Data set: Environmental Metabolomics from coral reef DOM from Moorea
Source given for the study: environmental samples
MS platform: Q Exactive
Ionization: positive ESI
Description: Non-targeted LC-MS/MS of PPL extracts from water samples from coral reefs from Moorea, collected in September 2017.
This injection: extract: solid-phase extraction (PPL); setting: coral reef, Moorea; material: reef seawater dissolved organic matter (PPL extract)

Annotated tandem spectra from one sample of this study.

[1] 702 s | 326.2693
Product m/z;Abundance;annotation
81.070;0.08;C6H9+
93.070;0.10;C7H9+
94.065;0.04;C6H8N+
95.086;0.32;C7H11+
96.081;0.34;C6H10N+
109.101;0.06;C8H13+
138.091;0.22;C8H12NO+
170.118;0.74;C9H16NO2+
182.191;0.27;C12H24N+
234.222;0.06;C16H28N+ (C3H8O3 lost)
276.231;0.04;
285.297;0.07;
308.259;0.37;C19H34NO2+ (H2O lost)
326.269;1.00;C19H36NO3+ (precursor)
Result: Ion C19H36NO3+, likely [M+H]+ of C19H35NO3; structure open.

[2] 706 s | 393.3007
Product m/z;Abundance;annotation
81.070;0.09;C6H9+
83.086;0.08;C6H11+
85.065;0.11;C5H9O+
93.070;0.08;C7H9+
149.133;0.30;C11H17+
167.143;0.22;C11H19O+
179.143;0.22;C12H19O+
193.122;0.50;C12H17O2+
205.159;0.19;C14H21O+
245.175;0.35;C13H25O4+
277.216;1.00;C18H29O2+
333.279;0.09;C22H37O2+ (C2H4O2 lost)
361.274;0.56;C23H37O3+ (CH4O lost)
393.298;0.15;C24H41O4+ (precursor)
Result: Composition C24H41O4+; not identified further.

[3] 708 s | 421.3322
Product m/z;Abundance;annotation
81.070;0.06;C6H9+
93.070;0.06;C7H9+
95.086;0.07;C7H11+
107.086;0.09;C8H11+
109.065;0.05;C7H9O+
109.101;0.05;C8H13+
121.101;0.05;C9H13+
135.081;0.16;C9H11O+
157.086;0.05;C8H13O3+
175.148;0.05;C13H19+
177.128;0.21;C12H17O+
191.143;0.05;C13H19O+
209.154;0.05;C13H21O2+
389.306;1.00;C25H41O3+ (CH4O lost)
Result: Composition C26H45O4+; not identified further.

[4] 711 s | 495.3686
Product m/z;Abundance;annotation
81.070;0.25;C6H9+
95.086;0.29;C7H11+
133.101;0.23;C10H13+
285.258;0.20;C21H33+
303.268;0.69;C21H35O+
325.290;0.21;
361.273;0.33;C23H37O3+
363.290;1.00;C23H39O3+
367.299;0.25;C26H39O+
385.310;0.32;C26H41O2+
399.326;0.42;C27H43O2+ (C2H8O4 lost)
427.322;0.25;C28H43O3+ (CH8O3 lost)
445.333;0.31;C28H45O4+ (CH6O2 lost)
477.359;0.34;C29H49O5+ (H2O lost)
Result: Ion C29H51O6+, likely [M+H]+ of C29H50O6; structure open.

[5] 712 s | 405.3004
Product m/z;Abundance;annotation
81.071;0.06;
85.066;0.14;
95.087;0.07;
107.087;0.04;
121.101;0.04;C9H13+
163.148;0.09;C12H19+
177.128;0.06;C12H17O+
181.159;0.05;C12H21O+
191.107;0.20;C12H15O2+
203.143;0.09;C14H19O+
259.191;0.13;C14H27O4+
289.216;1.00;C19H29O2+
373.274;0.19;C24H37O3+ (CH4O lost)
405.296;0.10;C25H41O4+ (precursor)
Result: Ion C25H41O4+, likely [M+H]+ of C25H40O4; structure open.

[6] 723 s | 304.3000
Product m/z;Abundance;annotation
80.050;0.19;C5H6N+
85.102;0.01;
91.054;0.01;
304.300;1.00;C21H38N+ (precursor)
Result: [M]+ of C21H38N: Cetylpyridinium, CCCCCCCCCCCCCCCC[n+]1ccccc1, or an isomer much like it. Class: Pyridines and derivatives.
Possible structures for C21H38N [M]+ (probability): Cetylpyridinium, CCCCCCCCCCCCCCCC[n+]1ccccc1 (0.97); none of these (0.03)

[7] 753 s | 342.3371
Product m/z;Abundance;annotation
118.086;0.76;C5H12NO2+
342.338;1.00;C21H44NO2+ (precursor)
Result: Composition C21H44NO2+; not identified further.

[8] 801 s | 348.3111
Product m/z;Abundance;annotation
88.076;0.08;C4H10NO+
118.086;0.59;C5H12NO2+
133.847;0.05;
162.113;0.10;C7H16NO3+
330.300;0.06;C19H40NO3+ (H2O lost)
348.311;1.00;C19H42NO4+ (precursor)
Result: Composition C19H42NO4+; not identified further.
Possible structures for C19H41NO4 [M+H]+ (probability): 1-dodecoxy-3-[2-(2-hydroxyethoxy)ethylamino]propan-2-ol, CCCCCCCCCCCCOCC(O)CNCCOCCO (0.11); 1-[bis(2-hydroxyethyl)amino]-3-dodecoxypropan-2-ol, CCCCCCCCCCCCOCC(O)CN(CCO)CCO (0.03); none of these (0.86)

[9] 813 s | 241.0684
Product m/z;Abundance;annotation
93.070;0.30;C7H9+
95.086;0.25;C7H11+
101.060;0.38;C5H9O2+
107.086;0.30;
111.044;0.27;C6H7O2+
121.101;0.28;
159.065;0.24;C7H11O4+ (C2H3NaO2 lost)
163.076;0.41;
181.048;1.00;C7H10NaO4+ (C2H4O2 lost)
181.085;0.36;
195.102;0.24;
223.097;0.24;
223.133;0.22;
241.068;0.62;C9H14NaO6+ (precursor)
Result: Ion C9H14NaO6+, likely [M+Na]+ of C9H14O6; structure open.
Possible structures for C9H14O6 [M+Na]+ (probability): triacetin, CC(=O)OCC(COC(C)=O)OC(C)=O (0.16); none of these (0.84)

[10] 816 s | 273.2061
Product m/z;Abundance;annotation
81.070;0.03;
83.049;0.11;C5H7O+
97.065;0.09;C6H9O+
101.060;0.13;C5H9O2+
111.044;0.75;C6H7O2+
115.075;0.59;C6H11O2+
129.055;0.39;C6H9O3+
143.070;0.61;C7H11O3+
147.066;0.07;C6H11O4+
161.081;1.00;C7H13O4+
199.112;0.03;
228.179;0.04;
Result: Ion C15H29O4+, likely [M+H]+ of C15H28O4; structure open. Class: Fatty Acyls.

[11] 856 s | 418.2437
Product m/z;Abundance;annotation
101.060;0.25;C5H9O2+
111.044;0.50;C6H7O2+
125.122;0.04;
129.055;0.55;C6H9O3+
129.919;0.04;
147.065;0.33;C6H11O4+
183.102;0.32;C10H15O3+
201.112;1.00;C10H17O4+
220.874;0.03;
326.974;0.04;
329.161;0.04;
376.883;0.08;
381.190;0.04;
401.218;0.30;C20H33O8+ (NH3 lost)
Result: Composition C20H36NO8+; not identified further.
